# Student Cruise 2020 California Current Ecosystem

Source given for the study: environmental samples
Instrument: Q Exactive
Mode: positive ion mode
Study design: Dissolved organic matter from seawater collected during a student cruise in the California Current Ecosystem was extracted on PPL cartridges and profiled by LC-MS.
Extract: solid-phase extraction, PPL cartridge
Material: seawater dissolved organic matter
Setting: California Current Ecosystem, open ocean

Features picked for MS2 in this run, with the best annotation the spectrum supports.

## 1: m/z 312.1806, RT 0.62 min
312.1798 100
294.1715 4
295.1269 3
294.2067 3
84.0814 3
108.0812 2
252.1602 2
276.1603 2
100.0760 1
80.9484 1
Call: Ion formula C16H26NO5+; adduct and structure open. Estimated probability 0.94.

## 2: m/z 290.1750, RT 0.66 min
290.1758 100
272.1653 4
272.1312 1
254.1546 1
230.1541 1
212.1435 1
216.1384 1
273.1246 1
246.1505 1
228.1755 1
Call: Ion formula C17H24NO3+; adduct and structure open. Estimated probability 0.96.

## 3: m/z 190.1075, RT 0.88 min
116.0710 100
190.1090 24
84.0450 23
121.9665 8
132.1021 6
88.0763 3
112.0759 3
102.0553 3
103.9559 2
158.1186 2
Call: Ion formula C8H16NO4+; adduct and structure open. Estimated probability 1.00.

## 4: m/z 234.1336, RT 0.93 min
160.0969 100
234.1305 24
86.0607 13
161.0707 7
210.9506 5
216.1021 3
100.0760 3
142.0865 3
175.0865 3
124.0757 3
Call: Likely formula C10H19NO5 ([M+H]+, ion C10H20NO5+). Estimated probability 0.94.

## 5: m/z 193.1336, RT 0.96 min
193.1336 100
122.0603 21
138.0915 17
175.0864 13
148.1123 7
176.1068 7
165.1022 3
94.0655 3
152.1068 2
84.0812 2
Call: Ion formula C11H17N2O+; adduct and structure open. Estimated probability 1.00.

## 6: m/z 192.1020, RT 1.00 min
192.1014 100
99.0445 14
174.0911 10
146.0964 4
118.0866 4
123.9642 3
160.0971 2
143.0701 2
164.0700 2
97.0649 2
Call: Ion formula C11H14NO2+; adduct and structure open. Estimated probability 0.99.

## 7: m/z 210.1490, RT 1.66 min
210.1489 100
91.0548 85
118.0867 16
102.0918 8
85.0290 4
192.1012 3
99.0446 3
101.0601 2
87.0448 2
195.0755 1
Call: Ion formula C12H20NO2+; adduct and structure open. Class: Benzene and substituted derivatives. Estimated probability 1.00.

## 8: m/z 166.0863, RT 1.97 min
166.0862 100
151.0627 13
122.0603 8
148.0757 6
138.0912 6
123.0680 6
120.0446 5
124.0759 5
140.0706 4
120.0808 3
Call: Ion formula C9H12NO2+; adduct and structure open. Estimated probability 1.00.

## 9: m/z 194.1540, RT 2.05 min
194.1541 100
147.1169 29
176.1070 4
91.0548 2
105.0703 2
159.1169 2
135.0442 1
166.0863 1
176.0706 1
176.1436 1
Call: Ion formula C12H20NO+; adduct and structure open. Estimated probability 0.98.

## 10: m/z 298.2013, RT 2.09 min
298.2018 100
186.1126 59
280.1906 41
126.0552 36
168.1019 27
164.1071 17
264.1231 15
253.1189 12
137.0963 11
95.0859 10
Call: Ion formula C16H28NO4+; adduct and structure open. Estimated probability 1.00.

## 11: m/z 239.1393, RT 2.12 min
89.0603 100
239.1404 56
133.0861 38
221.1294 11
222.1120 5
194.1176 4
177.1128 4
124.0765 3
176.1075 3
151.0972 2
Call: Likely formula C12H18N2O3 ([M+H]+, ion C12H19N2O3+). Estimated probability 0.84.
Structure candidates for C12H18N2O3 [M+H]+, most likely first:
  Secobarbital, C=CCC1(C(C)CCC)C(O)=NC(=O)N=C1O, p=0.15
  other, p=0.85

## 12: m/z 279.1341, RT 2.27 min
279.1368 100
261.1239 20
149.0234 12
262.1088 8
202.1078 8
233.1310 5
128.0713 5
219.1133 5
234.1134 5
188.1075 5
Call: Unknown.

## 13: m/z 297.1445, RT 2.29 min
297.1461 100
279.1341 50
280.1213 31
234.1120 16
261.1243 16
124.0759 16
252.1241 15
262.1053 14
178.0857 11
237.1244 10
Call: Ion formula C14H21N2O5+; adduct and structure open. Estimated probability 1.00.

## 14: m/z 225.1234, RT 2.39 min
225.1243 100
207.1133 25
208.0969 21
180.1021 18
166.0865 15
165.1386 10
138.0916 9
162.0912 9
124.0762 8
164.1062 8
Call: Ion formula C11H17N2O3+; adduct and structure open. Estimated probability 0.99.

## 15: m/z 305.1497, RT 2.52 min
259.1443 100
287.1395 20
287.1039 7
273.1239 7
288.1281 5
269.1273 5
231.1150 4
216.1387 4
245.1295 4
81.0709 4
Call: Unknown.

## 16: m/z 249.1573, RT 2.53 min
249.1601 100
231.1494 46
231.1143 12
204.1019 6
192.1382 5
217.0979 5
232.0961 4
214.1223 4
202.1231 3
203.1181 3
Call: No annotation.

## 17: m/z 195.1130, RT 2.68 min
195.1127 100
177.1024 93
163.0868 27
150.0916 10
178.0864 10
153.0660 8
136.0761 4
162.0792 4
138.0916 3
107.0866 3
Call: Ion formula C10H15N2O2+; adduct and structure open. Estimated probability 1.00.

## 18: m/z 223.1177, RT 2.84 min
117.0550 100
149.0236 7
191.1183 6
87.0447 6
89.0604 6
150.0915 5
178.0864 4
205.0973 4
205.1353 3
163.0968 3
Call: Likely formula C9H18O6 ([M+H]+, ion C9H19O6+). Class: Carboxylic acids and derivatives. Estimated probability 0.97.
Structure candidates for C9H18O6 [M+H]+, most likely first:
  methyl 2-[2-[2-(2-hydroxyethoxy)ethoxy]ethoxy]acetate, COC(=O)COCCOCCOCCO, p=0.22
  2-[2-(2-hydroxyethoxy)ethoxy]ethyl 2-methoxyacetate, COCC(=O)OCCOCCOCCO, p=0.12
  other, p=0.66

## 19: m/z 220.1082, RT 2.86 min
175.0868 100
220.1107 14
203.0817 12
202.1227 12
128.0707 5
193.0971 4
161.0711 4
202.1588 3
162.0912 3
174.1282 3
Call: Likely formula C11H13N3O2 ([M+H]+, ion C11H14N3O2+). Estimated probability 0.71.

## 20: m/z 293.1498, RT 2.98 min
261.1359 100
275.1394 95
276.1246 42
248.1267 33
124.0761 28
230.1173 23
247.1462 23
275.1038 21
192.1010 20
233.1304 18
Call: Not annotated.
